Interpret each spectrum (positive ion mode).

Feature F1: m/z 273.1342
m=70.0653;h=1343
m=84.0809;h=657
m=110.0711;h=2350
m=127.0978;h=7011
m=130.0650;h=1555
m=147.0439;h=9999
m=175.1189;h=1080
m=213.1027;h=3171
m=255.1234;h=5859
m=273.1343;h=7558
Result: Ion C14H17N4O2+, likely [M+H]+ of C14H16N4O2; structure open. Retention time: 98 s.
Annotated peaks: 273.1343 = C14H17N4O2+ (precursor); 255.1234 = C14H15N4O+ (loss of H2O); 213.1027 = C13H13N2O+ (loss of CH4N2O); 147.0439 = C9H7O2+; 130.0650 = C9H8N+; 127.0978 = C5H11N4+; 110.0711 = C5H8N3+; 84.0809 = C5H10N+; 70.0653 = C4H8N+

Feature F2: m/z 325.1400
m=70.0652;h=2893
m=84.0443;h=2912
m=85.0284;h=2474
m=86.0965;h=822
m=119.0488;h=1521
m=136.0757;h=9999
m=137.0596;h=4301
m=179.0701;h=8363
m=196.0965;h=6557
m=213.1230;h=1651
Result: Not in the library, but it fragments like Glutamyltyrosine (NC(CCC(O)=NC(Cc1ccc(O)cc1)C(=O)O)C(=O)O) offset by +14.0157 = +CH2. Formula C15H20N2O6, [M+H]+. The link is tentative. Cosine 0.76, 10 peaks. Retention time: 99 s.
Annotated peaks: 196.0965 = C10H14NO3+; 179.0701 = C10H11O3+; 137.0596 = C8H9O2+; 136.0757 = C8H10NO+; 119.0488 = C8H7O+; 84.0443 = C4H6NO+

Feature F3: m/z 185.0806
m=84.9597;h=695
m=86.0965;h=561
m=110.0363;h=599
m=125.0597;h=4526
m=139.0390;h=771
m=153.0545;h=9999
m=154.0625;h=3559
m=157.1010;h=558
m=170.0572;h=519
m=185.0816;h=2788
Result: 3,4,5-Trimethoxyphenol, C9H12O4, [M+H]+, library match (level 2). SMILES COc1cc(O)cc(OC)c1OC. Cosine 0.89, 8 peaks. Retention time: 100 s.
Annotated peaks: 185.0816 = C9H13O4+ (precursor); 154.0625 = C8H10O3+•; 153.0545 = C8H9O3+ (loss of CH4O); 139.0390 = C7H7O3+ (loss of C2H6O); 125.0597 = C7H9O2+ (loss of C2H4O2)

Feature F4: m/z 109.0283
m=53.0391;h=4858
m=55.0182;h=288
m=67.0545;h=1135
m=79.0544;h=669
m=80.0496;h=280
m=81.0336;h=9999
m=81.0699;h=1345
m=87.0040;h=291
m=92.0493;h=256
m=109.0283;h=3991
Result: Ion formula C6H5O2+; adduct and structure open. Possibly formed in the source. Retention time: 102 s.
Annotated peaks: 109.0283 = C6H5O2+ (precursor); 81.0336 = C5H5O+ (loss of CO); 53.0391 = C4H5+ (loss of C2O2)

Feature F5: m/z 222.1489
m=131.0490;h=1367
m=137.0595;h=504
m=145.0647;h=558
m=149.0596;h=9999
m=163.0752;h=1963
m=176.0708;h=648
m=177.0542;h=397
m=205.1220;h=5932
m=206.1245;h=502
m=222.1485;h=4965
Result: Ion formula C13H20NO2+; adduct and structure open. Retention time: 103 s.
Annotated peaks: 222.1485 = C13H20NO2+ (precursor); 205.1220 = C13H17O2+ (loss of NH3); 163.0752 = C10H11O2+ (loss of C3H9N); 149.0596 = C9H9O2+ (loss of C4H11N); 145.0647 = C10H9O+ (loss of C3H11NO); 137.0595 = C8H9O2+ (loss of C5H11N)

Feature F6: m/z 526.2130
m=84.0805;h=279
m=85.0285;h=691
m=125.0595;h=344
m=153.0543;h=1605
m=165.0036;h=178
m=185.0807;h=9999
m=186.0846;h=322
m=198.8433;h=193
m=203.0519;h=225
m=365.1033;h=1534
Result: Ion C21H36NO14+, likely [M+NH4]+ of C21H32O14; structure open. Retention time: 103 s.
Annotated peaks: 185.0807 = C9H13O4+; 153.0543 = C8H9O3+; 85.0285 = C4H5O2+

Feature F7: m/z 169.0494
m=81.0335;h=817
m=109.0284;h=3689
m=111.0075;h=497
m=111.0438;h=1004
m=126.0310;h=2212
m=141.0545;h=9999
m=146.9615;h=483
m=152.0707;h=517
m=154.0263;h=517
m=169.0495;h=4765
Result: Ion formula C8H9O4+; adduct and structure open. Retention time: 103 s.
Annotated peaks: 169.0495 = C8H9O4+ (precursor); 141.0545 = C7H9O3+ (loss of CO); 126.0310 = C6H6O3+•; 111.0438 = C6H7O2+ (loss of C2H2O2); 111.0075 = C5H3O3+ (loss of C3H6O); 109.0284 = C6H5O2+ (loss of C2H4O2); 81.0335 = C5H5O+ (loss of C3H4O3)

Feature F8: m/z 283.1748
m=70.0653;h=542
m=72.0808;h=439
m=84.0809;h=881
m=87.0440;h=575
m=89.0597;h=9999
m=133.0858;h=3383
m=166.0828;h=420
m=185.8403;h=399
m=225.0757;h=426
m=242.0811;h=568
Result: C12H26O7, seen as [M+H]+; assigned to Hexaethylene glycol, OCCOCCOCCOCCOCCOCCO. Retention time: 104 s.
Structure candidates for C12H26O7 [M+H]+, most likely first: Hexaethylene glycol, OCCOCCOCCOCCOCCOCCO, p=0.91; none of these, p=0.09
Annotated peaks: 133.0858 = C6H13O3+ from *CCOCCOCCO; 89.0597 = C4H9O2+ from *CCOCCO; 87.0440 = C4H7O2+

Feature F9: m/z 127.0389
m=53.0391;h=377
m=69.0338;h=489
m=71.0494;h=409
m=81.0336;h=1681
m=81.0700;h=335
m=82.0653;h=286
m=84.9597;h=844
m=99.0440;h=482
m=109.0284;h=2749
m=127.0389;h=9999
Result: Ion formula C6H7O3+; adduct and structure open. Retention time: 105 s.
Annotated peaks: 127.0389 = C6H7O3+ (precursor); 109.0284 = C6H5O2+ (loss of H2O); 99.0440 = C5H7O2+ (loss of CO); 81.0336 = C5H5O+ (loss of CH2O2); 71.0494 = C4H7O+ (loss of C2O2); 69.0338 = C4H5O+ (loss of C2H2O2); 53.0391 = C4H5+ (loss of C2H2O3)

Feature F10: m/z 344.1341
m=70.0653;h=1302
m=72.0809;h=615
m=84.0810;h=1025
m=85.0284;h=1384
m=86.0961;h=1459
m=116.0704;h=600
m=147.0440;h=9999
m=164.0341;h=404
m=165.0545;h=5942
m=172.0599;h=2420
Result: Ion formula C15H22NO8+; adduct and structure open. Retention time: 108 s.
Annotated peaks: 172.0599 = C7H10NO4+; 165.0545 = C9H9O3+; 164.0341 = C8H6NO3+; 147.0440 = C9H7O2+; 85.0284 = C4H5O2+

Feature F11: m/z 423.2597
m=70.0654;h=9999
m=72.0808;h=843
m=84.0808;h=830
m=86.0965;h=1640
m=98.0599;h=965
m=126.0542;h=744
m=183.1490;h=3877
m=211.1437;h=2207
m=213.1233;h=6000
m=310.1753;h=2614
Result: Ion C21H35N4O5+, likely [M+H]+ of C21H34N4O5; structure open. Retention time: 109 s.
Structure candidates for C21H34N4O5 [M+H]+, most likely first: CC(C)CC(N)C(=O)N1CCCC1C(=O)N1CCCC1C(=O)N1CCCC1C(=O)O (in silico), p=0.12; CCC(C)C(N)C(=O)N1CCCC1C(=O)N1CCCC1C(=O)N1CCCC1C(=O)O (in silico), p=0.09; none of these, p=0.79
Annotated peaks: 310.1753 = C15H24N3O4+; 213.1233 = C10H17N2O3+; 211.1437 = C11H19N2O2+; 183.1490 = C10H19N2O+; 126.0542 = C6H8NO2+; 98.0599 = C5H8NO+; 86.0965 = C5H12N+; 84.0808 = C5H10N+; 72.0808 = C4H10N+; 70.0654 = C4H8N+

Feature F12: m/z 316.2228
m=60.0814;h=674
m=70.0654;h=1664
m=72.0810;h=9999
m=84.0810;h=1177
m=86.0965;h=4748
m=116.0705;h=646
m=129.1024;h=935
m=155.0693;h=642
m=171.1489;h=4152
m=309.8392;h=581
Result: Ion C15H30N3O4+, likely [M+H]+ of C15H29N3O4; structure open. Retention time: 110 s.
Structure candidates for C15H29N3O4 [M+H]+, most likely first: CC(C)C(N)C(=O)NC(C(=O)NC(C(=O)O)C(C)C)C(C)C, p=0.25; none of these, p=0.75
Annotated peaks: 171.1489 = C9H19N2O+; 155.0693 = C8H11O3+; 129.1024 = C6H13N2O+; 116.0705 = C5H10NO2+; 86.0965 = C5H12N+; 84.0810 = C5H10N+; 72.0810 = C4H10N+; 70.0654 = C4H8N+; 60.0814 = C3H10N+

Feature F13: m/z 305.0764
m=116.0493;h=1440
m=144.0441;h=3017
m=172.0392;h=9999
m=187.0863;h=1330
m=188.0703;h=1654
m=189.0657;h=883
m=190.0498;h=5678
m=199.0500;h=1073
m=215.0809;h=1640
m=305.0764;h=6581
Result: Ion C14H13N2O6+, likely [M+H]+ of C14H12N2O6; structure open. Retention time: 110 s.
Structure candidates for C14H12N2O6 [M+H]+, most likely first: 2-(2-oxo-1,2-dihydroquinoline-4-carboxamido)succinic acid, O=C(O)CC(NC(=O)c1cc(O)nc2ccccc12)C(=O)O, p=0.14; none of these, p=0.86
Annotated peaks: 305.0764 = C14H13N2O6+ (precursor); 215.0809 = C12H11N2O2+ (loss of C2H2O4); 199.0500 = C11H7N2O2+; 190.0498 = C10H8NO3+; 189.0657 = C10H9N2O2+; 188.0703 = C11H10NO2+; 187.0863 = C11H11N2O+; 172.0392 = C10H6NO2+; 144.0441 = C9H6NO+; 116.0493 = C8H6N+

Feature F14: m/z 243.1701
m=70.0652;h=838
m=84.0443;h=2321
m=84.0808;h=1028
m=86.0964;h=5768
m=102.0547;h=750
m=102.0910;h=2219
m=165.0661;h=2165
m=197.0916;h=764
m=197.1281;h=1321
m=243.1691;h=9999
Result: Tentative composition C12H23N2O3+. Retention time: 111 s.
Annotated peaks: 243.1691 = C12H23N2O3+ (precursor); 197.1281 = C10H17N2O2+ (loss of C2H6O); 102.0910 = C5H12NO+; 102.0547 = C4H8NO2+; 86.0964 = C5H12N+; 84.0808 = C5H10N+; 84.0443 = C4H6NO+; 70.0652 = C4H8N+

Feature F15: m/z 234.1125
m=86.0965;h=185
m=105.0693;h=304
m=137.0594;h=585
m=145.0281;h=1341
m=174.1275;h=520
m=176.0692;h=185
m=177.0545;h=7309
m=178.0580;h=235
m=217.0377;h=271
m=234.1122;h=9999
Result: Ion formula C13H16NO3+; adduct and structure open. Retention time: 112 s.
Annotated peaks: 234.1122 = C13H16NO3+ (precursor); 177.0545 = C10H9O3+ (loss of C3H7N); 145.0281 = C9H5O2+ (loss of C4H11NO); 137.0594 = C8H9O2+ (loss of C5H7NO); 105.0693 = C8H9+

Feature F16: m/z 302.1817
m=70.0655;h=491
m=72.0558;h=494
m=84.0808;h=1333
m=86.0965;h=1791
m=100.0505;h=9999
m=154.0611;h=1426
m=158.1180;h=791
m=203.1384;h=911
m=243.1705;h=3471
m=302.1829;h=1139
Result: Tentative composition C12H24N5O4+. Retention time: 113 s.
Annotated peaks: 302.1829 = C12H24N5O4+ (precursor); 203.1384 = C9H19N2O3+ (loss of C3H5N3O); 158.1180 = C8H16NO2+; 154.0611 = C6H8N3O2+; 100.0505 = C3H6N3O+; 86.0965 = C5H12N+; 84.0808 = C5H10N+; 70.0655 = C4H8N+

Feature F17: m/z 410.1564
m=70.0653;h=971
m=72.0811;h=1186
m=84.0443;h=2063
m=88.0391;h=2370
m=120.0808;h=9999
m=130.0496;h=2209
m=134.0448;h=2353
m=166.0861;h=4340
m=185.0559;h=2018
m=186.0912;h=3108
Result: Ion C18H24N3O8+, likely [M+H]+ of C18H23N3O8; structure open. Retention time: 113 s.
Structure candidates for C18H23N3O8 [M+H]+, most likely first: NC(CC(=O)O)C(=O)NC(CCC(=O)NC(Cc1ccccc1)C(=O)O)C(=O)O (in silico), p=0.11; none of these, p=0.89
Annotated peaks: 186.0912 = C12H12NO+; 185.0559 = C7H9N2O4+; 166.0861 = C9H12NO2+; 134.0448 = C4H8NO4+; 130.0496 = C5H8NO3+; 120.0808 = C8H10N+; 88.0391 = C3H6NO2+; 84.0443 = C4H6NO+; 72.0811 = C4H10N+; 70.0653 = C4H8N+

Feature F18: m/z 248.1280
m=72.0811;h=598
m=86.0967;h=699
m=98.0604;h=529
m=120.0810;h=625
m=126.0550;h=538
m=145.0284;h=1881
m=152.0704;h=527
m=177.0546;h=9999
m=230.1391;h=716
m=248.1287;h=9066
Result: Ion formula C14H18NO3+; adduct and structure open. Retention time: 114 s.
Annotated peaks: 248.1287 = C14H18NO3+ (precursor); 177.0546 = C10H9O3+ (loss of C4H9N); 152.0704 = C8H10NO2+ (loss of C6H8O); 145.0284 = C9H5O2+; 126.0550 = C6H8NO2+; 120.0810 = C8H10N+; 98.0604 = C5H8NO+; 86.0967 = C5H12N+; 72.0811 = C4H10N+

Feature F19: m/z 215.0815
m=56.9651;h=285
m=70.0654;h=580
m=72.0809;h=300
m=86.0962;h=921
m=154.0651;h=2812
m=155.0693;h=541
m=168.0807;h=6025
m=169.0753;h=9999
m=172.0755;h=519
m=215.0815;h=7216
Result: Ion C12H11N2O2+, likely [M+H]+ of C12H10N2O2; structure open. Retention time: 115 s.
Structure candidates for C12H10N2O2 [M+H]+, most likely first: 4,9-dihydro-3H-pyrido[3,4-b]indole-3-carboxylic acid, O=C(O)C1Cc2c([nH]c3ccccc23)C=N1, p=0.49; none of these, p=0.51
Annotated peaks: 215.0815 = C12H11N2O2+ (precursor); 172.0755 = C11H10NO+ (loss of HNCO); 169.0753 = C11H9N2+ (loss of CH2O2); 154.0651 = C11H8N+ (loss of CH3NO2)

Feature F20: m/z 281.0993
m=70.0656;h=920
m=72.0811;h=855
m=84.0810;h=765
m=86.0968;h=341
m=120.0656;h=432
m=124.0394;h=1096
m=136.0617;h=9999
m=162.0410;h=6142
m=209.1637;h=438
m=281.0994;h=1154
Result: Ion C10H13N6O4+, likely [M+H]+ of C10H12N6O4; structure open. Retention time: 117 s.
Structure candidates for C10H12N6O4 [M+H]+, most likely first: 3-hydroxy-2-(7H-purin-6-ylcarbamoylamino)butanoic acid, CC(O)C(NC(=O)Nc1ncnc2nc[nH]c12)C(=O)O, p=0.44; none of these, p=0.56
Annotated peaks: 281.0994 = C10H13N6O4+ (precursor); 162.0410 = C6H4N5O+; 136.0617 = C5H6N5+; 124.0394 = C6H6NO2+; 120.0656 = C4H10NO3+; 84.0810 = C5H10N+; 72.0811 = C4H10N+; 70.0656 = C4H8N+

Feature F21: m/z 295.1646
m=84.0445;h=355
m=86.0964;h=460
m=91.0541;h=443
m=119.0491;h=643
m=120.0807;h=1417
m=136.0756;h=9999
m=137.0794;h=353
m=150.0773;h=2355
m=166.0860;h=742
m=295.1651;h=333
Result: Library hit: H-Tyr-Leu-OH; C15H22N2O4; [M+H]+; CC(C)CC(NC(=O)C(N)Cc1ccc(O)cc1)C(=O)O. No standard was run, so an isomer is possible. Retention time: 118 s.
Annotated peaks: 295.1651 = C15H23N2O4+ (precursor); 166.0860 = C9H12NO2+; 136.0756 = C8H10NO+; 120.0807 = C8H10N+; 119.0491 = C8H7O+; 91.0541 = C7H7+; 86.0964 = C5H12N+; 84.0445 = C4H6NO+

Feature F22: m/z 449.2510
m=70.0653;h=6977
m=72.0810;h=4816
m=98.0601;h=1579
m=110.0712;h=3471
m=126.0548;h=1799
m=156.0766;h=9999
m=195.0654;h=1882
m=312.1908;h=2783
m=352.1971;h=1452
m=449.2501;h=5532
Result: Ion C21H33N6O5+, likely [M+H]+ of C21H32N6O5; structure open. Class: Polypeptides. Retention time: 122 s.
Structure candidates for C21H32N6O5 [M+H]+, most likely first: CC(C)C(NC(=O)C1CCCN1C(=O)C1CCCN1)C(=O)NC(Cc1cnc[nH]1)C(=O)O (in silico), p=0.22; none of these, p=0.78
Annotated peaks: 449.2501 = C21H33N6O5+ (precursor); 352.1971 = C16H26N5O4+ (loss of C5H7NO); 312.1908 = C15H26N3O4+; 156.0766 = C6H10N3O2+; 126.0548 = C6H8NO2+; 110.0712 = C5H8N3+; 98.0601 = C5H8NO+; 72.0810 = C4H10N+; 70.0653 = C4H8N+

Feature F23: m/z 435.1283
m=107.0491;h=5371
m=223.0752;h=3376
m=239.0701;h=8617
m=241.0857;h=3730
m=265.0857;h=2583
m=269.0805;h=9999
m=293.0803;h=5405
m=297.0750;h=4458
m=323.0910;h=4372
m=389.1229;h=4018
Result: Ion formula C21H23O10+; adduct and structure open. Retention time: 123 s.
Annotated peaks: 389.1229 = C20H21O8+ (loss of CH2O2); 323.0910 = C19H15O5+; 297.0750 = C17H13O5+; 293.0803 = C18H13O4+; 269.0805 = C16H13O4+; 265.0857 = C17H13O3+; 241.0857 = C15H13O3+; 239.0701 = C15H11O3+; 223.0752 = C15H11O2+; 107.0491 = C7H7O+

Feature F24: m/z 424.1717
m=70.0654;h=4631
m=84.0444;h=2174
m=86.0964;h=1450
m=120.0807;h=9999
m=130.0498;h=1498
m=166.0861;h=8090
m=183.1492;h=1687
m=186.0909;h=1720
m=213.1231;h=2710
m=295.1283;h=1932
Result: Ion C19H26N3O8+, likely [M+H]+ of C19H25N3O8; structure open. Retention time: 124 s.
Structure candidates for C19H25N3O8 [M+H]+, most likely first: NC(CCC(=O)NC(CCC(=O)NC(Cc1ccccc1)C(=O)O)C(=O)O)C(=O)O (in silico), p=0.17; NC(CCC(=O)NC(CCC(=O)O)C(=O)NC(Cc1ccccc1)C(=O)O)C(=O)O (in silico), p=0.03; none of these, p=0.80
Annotated peaks: 295.1283 = C14H19N2O5+; 213.1231 = C10H17N2O3+; 186.0909 = C12H12NO+; 183.1492 = C10H19N2O+; 166.0861 = C9H12NO2+; 130.0498 = C5H8NO3+; 120.0807 = C8H10N+; 86.0964 = C5H12N+; 84.0444 = C4H6NO+; 70.0654 = C4H8N+

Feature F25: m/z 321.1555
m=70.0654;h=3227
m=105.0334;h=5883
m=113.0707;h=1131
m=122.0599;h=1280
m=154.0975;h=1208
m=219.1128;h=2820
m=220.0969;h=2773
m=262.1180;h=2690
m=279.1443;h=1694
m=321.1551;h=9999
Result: Tentative composition C15H21N4O4+. Another ion of the same compound would help confirm this. Retention time: 126 s.
Annotated peaks: 321.1551 = C15H21N4O4+ (precursor); 279.1443 = C13H19N4O3+ (loss of C2H2O); 262.1180 = C13H16N3O3+ (loss of C2H5NO); 220.0969 = C12H14NO3+; 219.1128 = C12H15N2O2+; 154.0975 = C7H12N3O+; 122.0599 = C7H8NO+; 113.0707 = C5H9N2O+; 105.0334 = C7H5O+; 70.0654 = C4H8N+

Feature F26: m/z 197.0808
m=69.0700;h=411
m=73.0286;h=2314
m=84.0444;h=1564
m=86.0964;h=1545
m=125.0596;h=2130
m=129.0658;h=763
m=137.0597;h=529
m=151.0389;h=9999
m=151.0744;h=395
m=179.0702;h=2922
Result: Formula only (level 4): C10H12O4, [M+H]+. Retention time: 126 s.
Annotated peaks: 179.0702 = C10H11O3+ (loss of H2O); 151.0389 = C8H7O3+ (loss of C2H6O); 137.0597 = C8H9O2+ (loss of C2H4O2); 125.0596 = C7H9O2+ (loss of C3H4O2); 73.0286 = C3H5O2+; 69.0700 = C5H9+

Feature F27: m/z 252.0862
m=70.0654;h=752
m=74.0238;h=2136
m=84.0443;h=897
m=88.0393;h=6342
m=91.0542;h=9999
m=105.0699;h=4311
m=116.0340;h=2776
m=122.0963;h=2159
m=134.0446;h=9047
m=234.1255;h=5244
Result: C12H13NO5, [M+H]+: Phenylacetylaspartic acid or an isomer (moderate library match). O=C(O)CC(NC(=O)Cc1ccccc1)C(=O)O. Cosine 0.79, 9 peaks. Retention time: 126 s.
Annotated peaks: 134.0446 = C4H8NO4+; 116.0340 = C4H6NO3+; 91.0542 = C7H7+; 88.0393 = C3H6NO2+; 74.0238 = C2H4NO2+

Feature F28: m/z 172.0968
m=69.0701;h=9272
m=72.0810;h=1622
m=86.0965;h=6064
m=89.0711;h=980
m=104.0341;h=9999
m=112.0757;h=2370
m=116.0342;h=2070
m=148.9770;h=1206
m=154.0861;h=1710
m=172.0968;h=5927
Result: Ion formula C8H14NO3+; adduct and structure open. Retention time: 127 s.
Annotated peaks: 172.0968 = C8H14NO3+ (precursor); 154.0861 = C8H12NO2+ (loss of H2O); 116.0342 = C4H6NO3+ (loss of C4H8); 112.0757 = C6H10NO+ (loss of C2H4O2); 104.0341 = C3H6NO3+ (loss of C5H8); 86.0965 = C5H12N+ (loss of C3H2O3); 72.0810 = C4H10N+; 69.0701 = C5H9+

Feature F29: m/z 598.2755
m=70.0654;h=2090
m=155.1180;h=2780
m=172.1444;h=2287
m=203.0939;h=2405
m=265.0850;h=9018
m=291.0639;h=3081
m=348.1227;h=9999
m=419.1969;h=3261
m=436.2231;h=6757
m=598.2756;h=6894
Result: Ion C31H40N3O9+, likely [M+H]+ of C31H39N3O9; structure open. Retention time: 127 s.
Structure candidates for C31H39N3O9 [M+H]+, most likely first: O=C1C=Cc2ccc(OC3OC(CO)C(O)C(O)C3O)c(c2)Oc2ccc(cc2)C=CC(=O)NCCCNCCCCN1, p=0.46; O=C1C=Cc2ccc(cc2)Oc2cc(ccc2OC2OC(CO)C(O)C(O)C2O)C=CC(=O)NCCCNCCCCN1 (in silico), p=0.06; none of these, p=0.48
Annotated peaks: 598.2756 = C31H40N3O9+ (precursor); 436.2231 = C25H30N3O4+; 419.1969 = C25H27N2O4+; 348.1227 = C21H18NO4+; 265.0850 = C17H13O3+; 203.0939 = C12H13NO2+•; 172.1444 = C8H18N3O+; 155.1180 = C8H15N2O+; 70.0654 = C4H8N+

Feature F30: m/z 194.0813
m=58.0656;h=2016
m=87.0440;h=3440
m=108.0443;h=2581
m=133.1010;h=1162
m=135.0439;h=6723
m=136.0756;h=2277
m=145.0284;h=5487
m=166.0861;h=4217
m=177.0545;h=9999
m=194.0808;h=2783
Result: Ion formula C10H12NO3+; adduct and structure open. Retention time: 127 s.
Annotated peaks: 194.0808 = C10H12NO3+ (precursor); 177.0545 = C10H9O3+ (loss of NH3); 166.0861 = C9H12NO2+ (loss of CO); 145.0284 = C9H5O2+ (loss of CH7NO); 136.0756 = C8H10NO+ (loss of C2H2O2); 135.0439 = C8H7O2+ (loss of C2H5NO); 108.0443 = C6H6NO+ (loss of C4H6O2); 87.0440 = C4H7O2+; 58.0656 = C3H8N+

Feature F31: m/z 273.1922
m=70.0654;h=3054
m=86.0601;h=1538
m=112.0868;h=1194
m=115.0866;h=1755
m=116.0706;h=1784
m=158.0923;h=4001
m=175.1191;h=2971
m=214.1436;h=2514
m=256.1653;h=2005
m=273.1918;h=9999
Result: Level 2: Arg-C6:0 | C12H24N4O3 | [M+H]+ | CCCCCC(=O)NC(CCCN=C(N)N)C(=O)O. Retention time: 128 s.
Annotated peaks: 273.1918 = C12H25N4O3+ (precursor); 256.1653 = C12H22N3O3+ (loss of NH3); 214.1436 = C11H20NO3+ from *CCCC(NC(=O)CCCCC)C(=O)O; 175.1191 = C6H15N4O2+ from *NC(CCCN=C(N)N)C(=O)O; 158.0923 = C6H12N3O2+ from *C(CCCN=C(N)N)C(=O)O; 116.0706 = C5H10NO2+; 115.0866 = C5H11N2O+; 112.0868 = C5H10N3+; 86.0601 = C4H8NO+; 70.0654 = C4H8N+

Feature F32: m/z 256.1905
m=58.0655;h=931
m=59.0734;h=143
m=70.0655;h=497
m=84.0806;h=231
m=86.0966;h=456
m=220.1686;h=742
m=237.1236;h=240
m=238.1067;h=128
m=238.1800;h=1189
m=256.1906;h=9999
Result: Ion formula C14H26NO3+; adduct and structure open. Retention time: 130 s.
Annotated peaks: 256.1906 = C14H26NO3+ (precursor); 238.1800 = C14H24NO2+ (loss of H2O); 220.1686 = C14H22NO+ (loss of 2 H2O); 86.0966 = C5H12N+; 84.0806 = C5H10N+; 70.0655 = C4H8N+; 58.0655 = C3H8N+

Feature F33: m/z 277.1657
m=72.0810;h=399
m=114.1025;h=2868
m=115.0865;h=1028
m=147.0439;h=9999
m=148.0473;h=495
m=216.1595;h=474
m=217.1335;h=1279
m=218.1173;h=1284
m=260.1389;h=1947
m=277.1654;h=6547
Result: Tentative: Coumaroyl agmatine (C14H20N4O2, [M+H]+), NC(N)=NCCCCNC(=O)C=Cc1ccc(O)cc1, or a close isomer. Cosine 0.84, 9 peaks. Retention time: 136 s.
Annotated peaks: 277.1654 = C14H21N4O2+ (precursor); 260.1389 = C14H18N3O2+ (loss of NH3); 218.1173 = C13H16NO2+ (loss of CH5N3); 217.1335 = C13H17N2O+ (loss of CH4N2O); 147.0439 = C9H7O2+; 115.0865 = C5H11N2O+; 114.1025 = C5H12N3+; 72.0810 = C4H10N+

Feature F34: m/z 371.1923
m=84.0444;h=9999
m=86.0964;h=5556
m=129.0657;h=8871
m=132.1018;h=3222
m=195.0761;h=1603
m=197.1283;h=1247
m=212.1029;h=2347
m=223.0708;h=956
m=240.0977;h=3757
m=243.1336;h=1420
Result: Ion C16H27N4O6+, likely [M+H]+ of C16H26N4O6; structure open. Retention time: 137 s.
Structure candidates for C16H26N4O6 [M+H]+, most likely first: CC(C)CC(NC(=O)C(CCC(N)=O)NC(=O)C1CCC(=O)N1)C(=O)O (in silico), p=0.09; CCC(C)C(NC(=O)C(CCC(N)=O)NC(=O)C1CCC(=O)N1)C(=O)O (in silico), p=0.03; none of these, p=0.88
Annotated peaks: 243.1336 = C11H19N2O4+; 240.0977 = C10H14N3O4+; 223.0708 = C10H11N2O4+; 212.1029 = C9H14N3O3+; 197.1283 = C10H17N2O2+; 195.0761 = C9H11N2O3+; 132.1018 = C6H14NO2+; 129.0657 = C5H9N2O2+; 86.0964 = C5H12N+; 84.0444 = C4H6NO+

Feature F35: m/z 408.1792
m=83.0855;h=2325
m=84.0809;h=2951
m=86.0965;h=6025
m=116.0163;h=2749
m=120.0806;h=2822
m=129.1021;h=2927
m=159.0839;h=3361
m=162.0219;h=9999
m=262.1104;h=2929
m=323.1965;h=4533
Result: Ion C16H30N3O7S+, likely [M+H]+ of C16H29N3O7S; structure open. Retention time: 137 s.
Annotated peaks: 262.1104 = C11H20NO4S+; 162.0219 = C5H8NO3S+; 159.0839 = C8H15OS+; 129.1021 = C6H13N2O+; 120.0806 = C8H10N+; 116.0163 = C4H6NOS+; 86.0965 = C5H12N+; 84.0809 = C5H10N+; 83.0855 = C6H11+

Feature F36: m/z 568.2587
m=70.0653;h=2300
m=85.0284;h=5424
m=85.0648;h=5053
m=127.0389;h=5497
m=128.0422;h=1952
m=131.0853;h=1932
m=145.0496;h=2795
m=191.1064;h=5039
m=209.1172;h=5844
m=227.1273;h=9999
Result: Ion formula C24H42NO14+; adduct and structure open. Retention time: 138 s.
Annotated peaks: 227.1273 = C12H19O4+; 209.1172 = C12H17O3+; 191.1064 = C12H15O2+; 145.0496 = C6H9O4+; 131.0853 = C10H11+; 127.0389 = C6H7O3+; 85.0648 = C5H9O+; 85.0284 = C4H5O2+

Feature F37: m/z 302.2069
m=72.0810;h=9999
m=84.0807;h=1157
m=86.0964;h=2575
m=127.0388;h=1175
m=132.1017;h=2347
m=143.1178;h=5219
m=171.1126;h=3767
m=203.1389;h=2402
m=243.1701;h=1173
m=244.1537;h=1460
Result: Ion C14H28N3O4+, likely [M+H]+ of C14H27N3O4; structure open. Retention time: 139 s.
Structure candidates for C14H27N3O4 [M+H]+, most likely first: Ala-Val-Ile, CCC(C)C(NC(=O)C(NC(=O)C(C)N)C(C)C)C(=O)O, p=0.17; Ala-Val-Leu, CC(C)CC(NC(=O)C(NC(=O)C(C)N)C(C)C)C(=O)O, p=0.12; none of these, p=0.71
Annotated peaks: 244.1537 = C12H22NO4+ (loss of C2H6N2); 243.1701 = C12H23N2O3+ (loss of C2H5NO); 203.1389 = C9H19N2O3+ (loss of C5H9NO); 171.1126 = C8H15N2O2+; 143.1178 = C7H15N2O+; 132.1017 = C6H14NO2+; 127.0388 = C6H7O3+; 86.0964 = C5H12N+; 84.0807 = C5H10N+; 72.0810 = C4H10N+

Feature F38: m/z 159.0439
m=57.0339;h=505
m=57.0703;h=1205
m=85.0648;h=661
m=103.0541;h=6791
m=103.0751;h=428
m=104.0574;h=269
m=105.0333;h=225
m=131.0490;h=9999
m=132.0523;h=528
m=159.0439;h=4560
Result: Ion formula C10H7O2+; adduct and structure open. Retention time: 140 s.
Annotated peaks: 159.0439 = C10H7O2+ (precursor); 131.0490 = C9H7O+ (loss of CO); 103.0541 = C8H7+ (loss of C2O2)

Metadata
Source given for the study: C57BL/6N
MS platform: Q Exactive
Material: control food
Latitude and longitude as deposited: 42.06 N, 87.67 W
Time: surgery
Extract: methanol-water (1:1)
Method: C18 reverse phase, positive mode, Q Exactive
Dataset: ONR Primary - Stool
Tags: sleep, GNPS, ONR, Stool, Metabolomics
